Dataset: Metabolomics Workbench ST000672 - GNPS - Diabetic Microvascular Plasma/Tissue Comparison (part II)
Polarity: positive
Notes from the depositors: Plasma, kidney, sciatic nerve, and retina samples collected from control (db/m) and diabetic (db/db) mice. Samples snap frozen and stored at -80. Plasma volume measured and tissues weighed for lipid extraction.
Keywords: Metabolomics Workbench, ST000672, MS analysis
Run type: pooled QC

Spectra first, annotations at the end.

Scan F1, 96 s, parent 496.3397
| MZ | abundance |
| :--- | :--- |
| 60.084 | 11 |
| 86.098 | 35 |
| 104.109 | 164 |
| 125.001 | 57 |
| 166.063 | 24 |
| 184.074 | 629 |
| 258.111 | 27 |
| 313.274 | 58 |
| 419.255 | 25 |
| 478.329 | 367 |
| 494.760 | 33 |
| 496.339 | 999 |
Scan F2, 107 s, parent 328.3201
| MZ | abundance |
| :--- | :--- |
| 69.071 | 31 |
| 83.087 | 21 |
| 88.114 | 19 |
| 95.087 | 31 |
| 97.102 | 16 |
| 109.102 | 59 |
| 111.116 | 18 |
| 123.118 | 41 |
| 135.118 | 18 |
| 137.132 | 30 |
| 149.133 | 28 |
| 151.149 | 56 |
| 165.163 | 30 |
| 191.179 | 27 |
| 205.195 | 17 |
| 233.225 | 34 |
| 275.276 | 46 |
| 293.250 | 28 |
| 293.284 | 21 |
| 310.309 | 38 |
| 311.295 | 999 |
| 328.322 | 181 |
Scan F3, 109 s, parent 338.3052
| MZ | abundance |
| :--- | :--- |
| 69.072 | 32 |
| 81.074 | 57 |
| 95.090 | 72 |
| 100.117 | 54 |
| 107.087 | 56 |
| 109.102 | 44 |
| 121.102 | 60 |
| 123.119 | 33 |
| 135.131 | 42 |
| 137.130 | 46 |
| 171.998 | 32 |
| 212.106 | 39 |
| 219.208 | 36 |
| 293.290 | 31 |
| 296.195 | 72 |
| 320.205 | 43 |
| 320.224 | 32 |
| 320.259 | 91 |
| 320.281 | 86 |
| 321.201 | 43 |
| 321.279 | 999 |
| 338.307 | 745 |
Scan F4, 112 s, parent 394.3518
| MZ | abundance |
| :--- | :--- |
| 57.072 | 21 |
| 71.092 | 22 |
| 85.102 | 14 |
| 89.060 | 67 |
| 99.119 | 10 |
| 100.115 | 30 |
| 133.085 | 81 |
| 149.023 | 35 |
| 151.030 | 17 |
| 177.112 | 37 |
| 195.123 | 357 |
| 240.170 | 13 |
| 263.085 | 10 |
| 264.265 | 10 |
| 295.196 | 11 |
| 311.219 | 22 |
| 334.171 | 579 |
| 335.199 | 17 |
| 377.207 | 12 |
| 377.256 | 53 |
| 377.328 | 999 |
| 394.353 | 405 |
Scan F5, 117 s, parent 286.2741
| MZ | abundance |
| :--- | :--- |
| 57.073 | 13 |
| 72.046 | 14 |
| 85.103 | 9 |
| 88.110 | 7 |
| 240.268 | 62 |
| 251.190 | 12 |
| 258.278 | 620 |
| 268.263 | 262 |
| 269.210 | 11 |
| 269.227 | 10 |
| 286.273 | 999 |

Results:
F1 (496.3397): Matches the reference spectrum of LPC 16:0: C24H50NO7P, ion [M+H]+. The spectrum gives chain length, not branching or attachment site. Class: lysophosphatidylcholine.
Peaks: 125.001 C2H6O4P+; 166.063 C5H13NO3P+; 184.074 C5H15NO4P+; 313.274 C19H37O3+ loss of C5H14NO4P; 419.255 C21H40O6P+ loss of C3H11NO; 478.329 C24H49NO6P+ loss of H2O; 496.339 precursor
F2 (328.3201): Ion formula C20H42NO2+; adduct and structure open.
Peaks: 109.102 C8H13+; 123.118 C9H15+; 151.149 C11H19+ loss of C9H23NO2; 311.295 C20H39O2+ loss of NH3; 328.322 precursor
F3 (338.3052): Ion formula C21H40NO2+; adduct and structure open.
Peaks: 109.102 C8H13+; 121.102 C9H13+; 321.279 C21H37O2+ loss of NH3; 338.307 precursor
F4 (394.3518): Likely formula C21H44O5 ([M+NH4]+, ion C21H48NO5+). Likely class: Organooxygen compounds.
Peaks: 195.123 C8H19O5+ loss of C13H29N; 377.328 C21H45O5+ loss of NH3; 394.353 precursor
Structure candidates for C21H44O5 [M+NH4]+, most likely first: 2-[2-[2-(2-tridecoxyethoxy)ethoxy]ethoxy]ethanol, CCCCCCCCCCCCCOCCOCCOCCOCCO: 0.46; 2-[2-[2-[2-(11-methyldodecoxy)ethoxy]ethoxy]ethoxy]ethanol, CC(C)CCCCCCCCCCOCCOCCOCCOCCO: 0.08; none of these: 0.46
F5 (286.2741): Likely formula C17H35NO2 ([M+H]+, ion C17H36NO2+). (p = 0.94).
Peaks: 240.268 C16H34N+ loss of CH2O2; 258.278 C16H36NO+ loss of CO; 268.263 C17H34NO+ loss of H2O; 286.273 precursor
